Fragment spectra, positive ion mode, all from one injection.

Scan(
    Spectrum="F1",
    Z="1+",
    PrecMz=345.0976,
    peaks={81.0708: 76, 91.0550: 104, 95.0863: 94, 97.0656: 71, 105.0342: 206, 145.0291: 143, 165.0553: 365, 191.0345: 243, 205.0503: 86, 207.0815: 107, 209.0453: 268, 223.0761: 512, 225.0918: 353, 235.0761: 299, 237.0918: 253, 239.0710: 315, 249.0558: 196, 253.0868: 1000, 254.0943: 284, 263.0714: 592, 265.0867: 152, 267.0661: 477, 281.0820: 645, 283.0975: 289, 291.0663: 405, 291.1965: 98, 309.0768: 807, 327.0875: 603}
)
Ion formula C18H17O7+; adduct and structure open. Estimated probability 1.00. Eluted at 16.3 min.
Annotated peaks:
  81.0708 = C6H9+
  91.0550 = C7H7+
  95.0863 = C7H11+
  97.0656 = C6H9O+
  105.0342 = C7H5O+
  145.0291 = C9H5O2+
  165.0553 = C9H9O3+
  191.0345 = C10H7O4+
  205.0503 = C11H9O4+
  207.0815 = C15H11O+
  209.0453 = C10H9O5+
  223.0761 = C15H11O2+
  225.0918 = C15H13O2+
  235.0761 = C16H11O2+
  237.0918 = C16H13O2+
  239.0710 = C15H11O3+
  249.0558 = C16H9O3+ loss of C2H8O4
  253.0868 = C16H13O3+ loss of C2H4O4
  254.0943 = C16H14O3+•
  263.0714 = C17H11O3+ loss of CH6O4
  265.0867 = C17H13O3+ loss of CH4O4
  267.0661 = C16H11O4+ loss of C2H6O3
  281.0820 = C17H13O4+ loss of CH2O2 + H2O
  283.0975 = C17H15O4+ loss of CH2O3
  291.0663 = C18H11O4+ loss of 3 H2O
  309.0768 = C18H13O5+ loss of 2 H2O
  327.0875 = C18H15O6+ loss of H2O

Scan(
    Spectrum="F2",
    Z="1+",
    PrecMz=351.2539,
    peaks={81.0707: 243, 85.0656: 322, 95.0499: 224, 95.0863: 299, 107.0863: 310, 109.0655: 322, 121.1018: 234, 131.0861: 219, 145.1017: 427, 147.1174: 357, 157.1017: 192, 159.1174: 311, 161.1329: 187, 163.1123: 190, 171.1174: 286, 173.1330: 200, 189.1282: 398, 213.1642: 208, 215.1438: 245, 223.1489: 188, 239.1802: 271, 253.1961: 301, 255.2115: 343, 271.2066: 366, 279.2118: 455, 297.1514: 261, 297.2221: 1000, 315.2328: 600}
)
Level 3: related to the [M+H]+ ion of Alfaxalone, CC(=O)C1CCC2C3CCC4CC(O)CCC4(C)C3C(=O)CC12C, with +H2O (+18.0106 Da). That gives C21H35O4+. Treat the relationship as a lead only. Eluted at 16.2 min.
Annotated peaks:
  81.0707 = C6H9+
  85.0656 = C5H9O+
  95.0863 = C7H11+
  107.0863 = C8H11+
  109.0655 = C7H9O+
  121.1018 = C9H13+
  131.0861 = C10H11+
  145.1017 = C11H13+
  147.1174 = C11H15+
  157.1017 = C12H13+
  159.1174 = C12H15+
  163.1123 = C11H15O+
  171.1174 = C13H15+
  173.1330 = C13H17+
  189.1282 = C13H17O+
  255.2115 = C19H27+ loss of C2H8O4
  279.2118 = C21H27+ loss of H8O4
  297.2221 = C21H29O+ loss of 3 H2O
  315.2328 = C21H31O2+ loss of 2 H2O

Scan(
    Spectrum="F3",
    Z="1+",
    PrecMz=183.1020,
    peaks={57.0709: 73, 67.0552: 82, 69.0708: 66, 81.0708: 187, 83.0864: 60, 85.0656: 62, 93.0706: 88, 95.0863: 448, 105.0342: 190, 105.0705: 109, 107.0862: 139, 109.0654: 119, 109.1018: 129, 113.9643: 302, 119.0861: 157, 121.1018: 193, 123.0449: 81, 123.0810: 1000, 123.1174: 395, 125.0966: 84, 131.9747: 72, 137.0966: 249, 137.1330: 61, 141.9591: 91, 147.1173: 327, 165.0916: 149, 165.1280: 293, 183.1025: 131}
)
Ion formula C10H15O3+; adduct and structure open. Estimated probability 1.00. Eluted at 16.3 min.
Annotated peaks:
  57.0709 = C4H9+
  67.0552 = C5H7+
  69.0708 = C5H9+
  81.0708 = C6H9+
  83.0864 = C6H11+
  85.0656 = C5H9O+ loss of C5H6O2
  93.0706 = C7H9+ loss of C3H6O3
  95.0863 = C7H11+ loss of C3H4O3
  105.0342 = C7H5O+ loss of C3H10O2
  105.0705 = C8H9+ loss of C2H6O3
  107.0862 = C8H11+ loss of C2H4O3
  109.0654 = C7H9O+ loss of C3H6O2
  109.1018 = C8H13+ loss of C2H2O3
  119.0861 = C9H11+ loss of CH2O2 + H2O
  121.1018 = C9H13+ loss of CH2O3
  123.0449 = C7H7O2+ loss of C3H8O
  123.0810 = C8H11O+ loss of C2H4O2
  125.0966 = C8H13O+ loss of C2H2O2
  137.0966 = C9H13O+ loss of CH2O2
  165.0916 = C10H13O2+ loss of H2O
  183.1025 = C10H15O3+ (precursor)

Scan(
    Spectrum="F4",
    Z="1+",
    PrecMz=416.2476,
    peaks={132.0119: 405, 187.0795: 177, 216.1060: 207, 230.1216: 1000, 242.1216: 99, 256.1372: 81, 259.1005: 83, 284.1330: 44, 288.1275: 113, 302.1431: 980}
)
Formula only (level 4): C21H37NO5S, [M+H]+. Eluted at 16.3 min.
Annotated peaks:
  132.0119 = C4H6NO2S+
  187.0795 = C9H15O2S+
  216.1060 = C10H18NO2S+
  230.1216 = C11H20NO2S+
  242.1216 = C12H20NO2S+
  256.1372 = C13H22NO2S+
  259.1005 = C12H19O4S+
  284.1330 = C14H22NO3S+
  288.1275 = C13H22NO4S+
  302.1431 = C14H24NO4S+

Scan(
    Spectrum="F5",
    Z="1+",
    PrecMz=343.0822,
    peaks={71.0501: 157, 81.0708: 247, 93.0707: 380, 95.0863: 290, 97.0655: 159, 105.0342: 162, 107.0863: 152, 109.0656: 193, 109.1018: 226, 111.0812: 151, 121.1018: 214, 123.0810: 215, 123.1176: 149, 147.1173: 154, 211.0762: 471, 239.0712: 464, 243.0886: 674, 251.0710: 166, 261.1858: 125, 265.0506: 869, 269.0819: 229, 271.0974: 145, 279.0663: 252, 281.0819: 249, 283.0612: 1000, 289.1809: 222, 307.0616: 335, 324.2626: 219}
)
Likely formula C18H14O7 ([M+H]+, ion C18H15O7+). Estimated probability 0.92. Eluted at 16.3 min.
Annotated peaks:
  71.0501 = C4H7O+
  81.0708 = C6H9+
  93.0707 = C7H9+
  97.0655 = C6H9O+
  105.0342 = C7H5O+
  109.0656 = C7H9O+
  211.0762 = C14H11O2+
  239.0712 = C15H11O3+
  251.0710 = C16H11O3+ loss of C2H4O4
  265.0506 = C16H9O4+ loss of C2H6O3
  269.0819 = C16H13O4+ loss of C2H2O3
  271.0974 = C16H15O4+ loss of C2O3
  279.0663 = C17H11O4+ loss of CH2O2 + H2O
  281.0819 = C17H13O4+ loss of CH2O3
  283.0612 = C16H11O5+ loss of C2H4O2
  307.0616 = C18H11O5+ loss of 2 H2O

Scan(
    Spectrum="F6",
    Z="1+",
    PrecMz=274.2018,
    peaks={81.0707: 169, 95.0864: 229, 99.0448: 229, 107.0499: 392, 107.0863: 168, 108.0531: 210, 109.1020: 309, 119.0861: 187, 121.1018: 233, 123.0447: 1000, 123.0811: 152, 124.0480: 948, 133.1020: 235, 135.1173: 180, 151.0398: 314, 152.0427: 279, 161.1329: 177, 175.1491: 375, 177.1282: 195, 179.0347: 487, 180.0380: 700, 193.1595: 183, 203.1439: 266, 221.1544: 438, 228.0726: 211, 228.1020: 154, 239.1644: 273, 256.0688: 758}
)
Likely formula C14H24O4 ([M+NH4]+, ion C14H28NO4+). Estimated probability 0.97. Eluted at 16.2 min.
Annotated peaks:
  81.0707 = C6H9+
  95.0864 = C7H11+
  99.0448 = C5H7O2+
  107.0499 = C7H7O+
  107.0863 = C8H11+
  109.1020 = C8H13+
  119.0861 = C9H11+
  121.1018 = C9H13+
  123.0447 = C7H7O2+
  123.0811 = C8H11O+
  133.1020 = C10H13+
  135.1173 = C10H15+
  161.1329 = C12H17+
  175.1491 = C13H19+ loss of CH9NO4
  177.1282 = C12H17O+ loss of C2H11NO3
  193.1595 = C13H21O+ loss of CH7NO3
  203.1439 = C14H19O+ loss of H9NO3
  221.1544 = C14H21O2+ loss of 2 H2O + NH3

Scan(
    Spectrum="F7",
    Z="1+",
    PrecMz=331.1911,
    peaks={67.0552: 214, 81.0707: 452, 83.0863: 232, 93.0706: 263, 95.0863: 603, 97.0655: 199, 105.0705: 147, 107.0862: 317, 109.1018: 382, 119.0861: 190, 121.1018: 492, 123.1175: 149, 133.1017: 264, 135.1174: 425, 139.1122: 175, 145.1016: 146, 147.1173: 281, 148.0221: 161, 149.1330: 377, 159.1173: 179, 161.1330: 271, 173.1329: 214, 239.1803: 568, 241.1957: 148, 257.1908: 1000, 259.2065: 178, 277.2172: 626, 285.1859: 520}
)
Ion formula C20H27O4+; adduct and structure open. Estimated probability 0.99. Eluted at 16.3 min.
Annotated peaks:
  67.0552 = C5H7+
  81.0707 = C6H9+
  83.0863 = C6H11+
  93.0706 = C7H9+
  95.0863 = C7H11+
  97.0655 = C6H9O+
  105.0705 = C8H9+
  107.0862 = C8H11+
  109.1018 = C8H13+
  119.0861 = C9H11+
  121.1018 = C9H13+
  123.1175 = C9H15+
  133.1017 = C10H13+
  135.1174 = C10H15+
  139.1122 = C9H15O+
  145.1016 = C11H13+
  147.1173 = C11H15+
  149.1330 = C11H17+
  159.1173 = C12H15+
  161.1330 = C12H17+
  173.1329 = C13H17+
  239.1803 = C18H23+ loss of C2H4O4
  241.1957 = C18H25+ loss of C2H2O4
  257.1908 = C18H25O+ loss of C2H2O3
  259.2065 = C18H27O+ loss of C2O3
  285.1859 = C19H25O2+ loss of CH2O2

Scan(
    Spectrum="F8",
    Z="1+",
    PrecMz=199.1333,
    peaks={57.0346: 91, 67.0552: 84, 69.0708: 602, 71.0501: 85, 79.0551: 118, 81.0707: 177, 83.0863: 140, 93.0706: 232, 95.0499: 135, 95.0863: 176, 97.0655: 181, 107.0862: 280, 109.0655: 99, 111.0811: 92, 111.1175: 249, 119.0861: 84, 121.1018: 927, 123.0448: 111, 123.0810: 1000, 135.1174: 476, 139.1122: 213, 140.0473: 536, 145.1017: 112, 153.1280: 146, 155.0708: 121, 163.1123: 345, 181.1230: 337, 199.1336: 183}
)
Ion formula C11H19O3+; adduct and structure open. Possibly formed in the source. Estimated probability 1.00. Eluted at 16.3 min.
Annotated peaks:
  57.0346 = C3H5O+
  67.0552 = C5H7+
  69.0708 = C5H9+
  71.0501 = C4H7O+
  79.0551 = C6H7+
  81.0707 = C6H9+
  83.0863 = C6H11+
  93.0706 = C7H9+
  95.0499 = C6H7O+
  95.0863 = C7H11+
  97.0655 = C6H9O+
  107.0862 = C8H11+ loss of C3H8O3
  109.0655 = C7H9O+ loss of C4H10O2
  111.0811 = C7H11O+ loss of C4H8O2
  111.1175 = C8H15+ loss of C3H4O3
  119.0861 = C9H11+ loss of C2H8O3
  121.1018 = C9H13+ loss of C2H6O3
  123.0810 = C8H11O+ loss of C3H8O2
  135.1174 = C10H15+ loss of CH2O2 + H2O
  139.1122 = C9H15O+ loss of C2H4O2
  145.1017 = C11H13+ loss of 3 H2O
  153.1280 = C10H17O+ loss of CH2O2
  155.0708 = C8H11O3+ loss of C3H8
  163.1123 = C11H15O+ loss of 2 H2O
  181.1230 = C11H17O2+ loss of H2O
  199.1336 = C11H19O3+ (precursor)

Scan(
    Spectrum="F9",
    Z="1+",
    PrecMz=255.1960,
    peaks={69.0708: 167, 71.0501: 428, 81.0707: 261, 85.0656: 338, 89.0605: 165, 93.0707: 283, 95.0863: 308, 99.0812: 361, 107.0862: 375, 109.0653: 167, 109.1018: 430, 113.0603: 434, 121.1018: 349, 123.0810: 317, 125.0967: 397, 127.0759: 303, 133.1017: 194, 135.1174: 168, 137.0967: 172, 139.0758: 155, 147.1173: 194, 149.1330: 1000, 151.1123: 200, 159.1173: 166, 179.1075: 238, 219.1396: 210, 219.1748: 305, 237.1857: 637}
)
Likely formula C15H26O3 ([M+H]+, ion C15H27O3+). Estimated probability 0.93. Eluted at 16.3 min.
Annotated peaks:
  69.0708 = C5H9+
  71.0501 = C4H7O+
  81.0707 = C6H9+
  85.0656 = C5H9O+
  93.0707 = C7H9+
  95.0863 = C7H11+
  99.0812 = C6H11O+
  107.0862 = C8H11+
  109.0653 = C7H9O+
  109.1018 = C8H13+
  113.0603 = C6H9O2+
  121.1018 = C9H13+
  123.0810 = C8H11O+
  125.0967 = C8H13O+
  127.0759 = C7H11O2+
  133.1017 = C10H13+
  135.1174 = C10H15+
  137.0967 = C9H13O+
  139.0758 = C8H11O2+
  149.1330 = C11H17+
  151.1123 = C10H15O+
  159.1173 = C12H15+ loss of C3H12O3
  219.1748 = C15H23O+ loss of 2 H2O
  237.1857 = C15H25O2+ loss of H2O

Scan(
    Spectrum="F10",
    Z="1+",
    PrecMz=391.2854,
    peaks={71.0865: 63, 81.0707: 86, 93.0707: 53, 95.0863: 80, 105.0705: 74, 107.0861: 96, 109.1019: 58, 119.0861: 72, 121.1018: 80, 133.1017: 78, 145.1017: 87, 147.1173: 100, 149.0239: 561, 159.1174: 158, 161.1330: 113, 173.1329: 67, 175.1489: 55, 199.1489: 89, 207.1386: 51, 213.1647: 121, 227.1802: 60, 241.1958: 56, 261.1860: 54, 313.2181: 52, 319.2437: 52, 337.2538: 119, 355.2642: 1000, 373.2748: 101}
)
Likely formula C24H38O4 ([M+H]+, ion C24H39O4+). Class: Steroids and steroid derivatives. Estimated probability 0.78. Eluted at 16.3 min.
Annotated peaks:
  71.0865 = C5H11+
  81.0707 = C6H9+
  93.0707 = C7H9+
  95.0863 = C7H11+
  105.0705 = C8H9+
  107.0861 = C8H11+
  109.1019 = C8H13+
  119.0861 = C9H11+
  121.1018 = C9H13+
  133.1017 = C10H13+
  145.1017 = C11H13+
  147.1173 = C11H15+
  149.0239 = C8H5O3+
  159.1174 = C12H15+
  161.1330 = C12H17+
  173.1329 = C13H17+
  175.1489 = C13H19+
  199.1489 = C15H19+
  207.1386 = C13H19O2+
  213.1647 = C16H21+
  227.1802 = C17H23+
  241.1958 = C18H25+
  261.1860 = C17H25O2+
  313.2181 = C21H29O2+ loss of C3H10O2
  319.2437 = C24H31+ loss of H8O4
  337.2538 = C24H33O+ loss of 3 H2O
  355.2642 = C24H35O2+ loss of 2 H2O
  373.2748 = C24H37O3+ loss of H2O
Possible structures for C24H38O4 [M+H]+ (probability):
  CC(CCC(=O)O)C1CCC2C3CC(=O)C4CC(O)CCC4(C)C3CCC12C 0.09
  3beta,7beta-Dihydroxychol-5-en-24-oic Acid, CC(CCC(=O)O)C1CCC2C3C(O)C=C4CC(O)CCC4(C)C3CCC12C 0.05
  not listed 0.86

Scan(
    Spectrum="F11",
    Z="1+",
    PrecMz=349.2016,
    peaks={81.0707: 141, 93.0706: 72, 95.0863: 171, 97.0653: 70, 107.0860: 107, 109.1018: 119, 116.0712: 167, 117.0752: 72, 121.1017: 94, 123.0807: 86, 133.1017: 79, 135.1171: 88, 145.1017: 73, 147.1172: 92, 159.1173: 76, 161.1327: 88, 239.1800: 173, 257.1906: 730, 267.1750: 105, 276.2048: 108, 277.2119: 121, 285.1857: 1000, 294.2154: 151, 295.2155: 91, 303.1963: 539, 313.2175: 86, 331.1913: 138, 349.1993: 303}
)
Likely formula C20H28O5 ([M+H]+, ion C20H29O5+). Estimated probability 0.93. Eluted at 16.3 min.
Annotated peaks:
  81.0707 = C6H9+
  93.0706 = C7H9+
  95.0863 = C7H11+
  97.0653 = C6H9O+
  107.0860 = C8H11+
  109.1018 = C8H13+
  121.1017 = C9H13+
  123.0807 = C8H11O+
  133.1017 = C10H13+
  135.1171 = C10H15+
  145.1017 = C11H13+
  147.1172 = C11H15+
  159.1173 = C12H15+
  161.1327 = C12H17+
  239.1800 = C18H23+
  257.1906 = C18H25O+ loss of C2H4O4
  267.1750 = C19H23O+ loss of CH6O4
  285.1857 = C19H25O2+ loss of CH2O2 + H2O
  303.1963 = C19H27O3+ loss of CH2O2
  331.1913 = C20H27O4+ loss of H2O
  349.1993 = C20H29O5+ (precursor)
Possible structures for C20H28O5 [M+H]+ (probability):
  C=C1CC23CC1CCC2C1(CO)CCCC(C)(C(=O)O)C1C3C(=O)O 0.05
  Gibberellin A53, C=C1CC23CC1(O)CCC2C1(C)CCCC(C)(C(=O)O)C1C3C(=O)O 0.05
  C=C1C(=O)OC23CCC4C(C)(C(=O)O)CCCC4(C)C2CCC1(O)C3 0.05
  C=C1CC2(C=O)CC1CCC2C1(C)CCCC(C)(C(=O)O)C1C(=O)O 0.04
  not listed 0.81

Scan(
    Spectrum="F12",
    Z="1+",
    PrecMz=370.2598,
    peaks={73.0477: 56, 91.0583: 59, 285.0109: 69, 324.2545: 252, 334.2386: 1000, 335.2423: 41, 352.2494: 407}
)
Ion formula C20H36NO5+; adduct and structure open. Estimated probability 0.98. Eluted at 16.3 min.
Annotated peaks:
  324.2545 = C19H34NO3+ loss of CH2O2
  334.2386 = C20H32NO3+ loss of 2 H2O
  352.2494 = C20H34NO4+ loss of H2O

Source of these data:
Source given for the study: C57BL/6
Acquired on: Q-Exactive
Study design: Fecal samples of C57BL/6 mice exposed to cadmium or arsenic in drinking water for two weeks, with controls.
Method: nanoLC Q-Exactive positive DDA
Dataset: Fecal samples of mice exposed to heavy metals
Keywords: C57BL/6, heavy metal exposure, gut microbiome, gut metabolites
